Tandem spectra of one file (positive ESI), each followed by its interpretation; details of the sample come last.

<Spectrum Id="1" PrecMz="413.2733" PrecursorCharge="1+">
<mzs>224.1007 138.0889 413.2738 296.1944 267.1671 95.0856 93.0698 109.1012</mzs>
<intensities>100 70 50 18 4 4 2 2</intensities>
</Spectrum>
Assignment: Unassigned. RT 326 s.

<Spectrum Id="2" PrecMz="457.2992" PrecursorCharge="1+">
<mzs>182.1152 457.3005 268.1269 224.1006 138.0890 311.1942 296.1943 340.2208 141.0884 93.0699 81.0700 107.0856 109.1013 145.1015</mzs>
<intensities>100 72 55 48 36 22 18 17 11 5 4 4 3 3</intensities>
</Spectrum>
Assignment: No confident match or formula. RT 327 s.

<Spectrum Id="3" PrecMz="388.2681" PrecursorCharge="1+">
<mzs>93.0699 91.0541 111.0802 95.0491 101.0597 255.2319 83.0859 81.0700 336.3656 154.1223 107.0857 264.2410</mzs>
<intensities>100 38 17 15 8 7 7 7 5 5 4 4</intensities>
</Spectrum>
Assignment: Composition C20H38NO6+; not identified further. RT 328 s.
Peak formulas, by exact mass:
- 81.0700: C6H9+
- 83.0859: C6H11+
- 91.0541: C7H7+
- 93.0699: C7H9+
- 95.0491: C6H7O+
- 101.0597: C5H9O2+
- 107.0857: C8H11+
- 111.0802: C7H11O+
- 154.1223: C9H16NO+
- 255.2319: C16H31O2+

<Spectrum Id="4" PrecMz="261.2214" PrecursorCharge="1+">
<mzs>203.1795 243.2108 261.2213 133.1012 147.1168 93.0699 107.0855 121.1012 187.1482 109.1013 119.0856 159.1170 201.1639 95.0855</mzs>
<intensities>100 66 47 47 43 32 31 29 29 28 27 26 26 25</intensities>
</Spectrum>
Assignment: Composition C18H29O+; not identified further. RT 329 s.
Peak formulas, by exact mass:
- 93.0699: C7H9+
- 95.0855: C7H11+
- 107.0855: C8H11+
- 109.1013: C8H13+
- 119.0856: C9H11+
- 121.1012: C9H13+
- 133.1012: C10H13+
- 147.1168: C11H15+
- 159.1170: C12H15+
- 187.1482: C14H19+ loss of C4H10O
- 201.1639: C15H21+ loss of C3H8O
- 203.1795: C15H23+ loss of C3H6O
- 243.2108: C18H27+ loss of H2O
- 261.2213: C18H29O+ precursor

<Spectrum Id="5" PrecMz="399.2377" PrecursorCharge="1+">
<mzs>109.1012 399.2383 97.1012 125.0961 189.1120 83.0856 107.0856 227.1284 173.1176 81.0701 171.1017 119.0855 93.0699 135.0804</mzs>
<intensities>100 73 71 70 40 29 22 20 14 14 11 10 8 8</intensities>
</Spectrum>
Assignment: Composition C21H35O7+; not identified further. Possibly formed in the source. RT 330 s.
Peak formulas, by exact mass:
- 81.0701: C6H9+
- 83.0856: C6H11+
- 93.0699: C7H9+
- 97.1012: C7H13+
- 107.0856: C8H11+
- 109.1012: C8H13+
- 119.0855: C9H11+
- 135.0804: C9H11O+
- 171.1017: C9H15O3+
- 173.1176: C9H17O3+
- 189.1120: C9H17O4+
- 227.1284: C12H19O4+
- 399.2383: C21H35O7+ precursor

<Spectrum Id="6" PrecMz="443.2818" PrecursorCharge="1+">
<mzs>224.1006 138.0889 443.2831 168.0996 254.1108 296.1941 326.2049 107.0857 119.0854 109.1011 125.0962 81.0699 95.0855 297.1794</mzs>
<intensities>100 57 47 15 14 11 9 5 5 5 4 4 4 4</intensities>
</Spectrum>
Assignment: No confident match or formula. RT 330 s.

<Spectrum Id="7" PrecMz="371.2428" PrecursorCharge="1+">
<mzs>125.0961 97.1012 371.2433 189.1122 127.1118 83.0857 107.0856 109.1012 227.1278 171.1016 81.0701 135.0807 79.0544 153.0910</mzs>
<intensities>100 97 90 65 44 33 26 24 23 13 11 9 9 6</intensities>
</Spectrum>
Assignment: Tentative composition C20H35O6+. RT 331 s.
Peak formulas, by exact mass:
- 79.0544: C6H7+
- 81.0701: C6H9+
- 83.0857: C6H11+
- 97.1012: C7H13+
- 107.0856: C8H11+
- 109.1012: C8H13+
- 127.1118: C8H15O+
- 135.0807: C9H11O+
- 153.0910: C9H13O2+
- 171.1016: C9H15O3+
- 189.1122: C9H17O4+
- 227.1278: C12H19O4+
- 371.2433: C20H35O6+ precursor

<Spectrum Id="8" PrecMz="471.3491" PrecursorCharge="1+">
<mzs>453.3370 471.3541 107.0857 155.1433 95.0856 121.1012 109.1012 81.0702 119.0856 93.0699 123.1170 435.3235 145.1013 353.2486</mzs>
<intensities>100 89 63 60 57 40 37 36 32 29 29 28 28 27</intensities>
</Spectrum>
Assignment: Unknown. RT 332 s.

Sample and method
Study organism: Homo sapiens
MS platform: Q Exactive
Preparation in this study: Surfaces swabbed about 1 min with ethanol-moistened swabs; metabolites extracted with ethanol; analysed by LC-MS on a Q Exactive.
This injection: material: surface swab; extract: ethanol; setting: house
Study: Homechem LCMS data
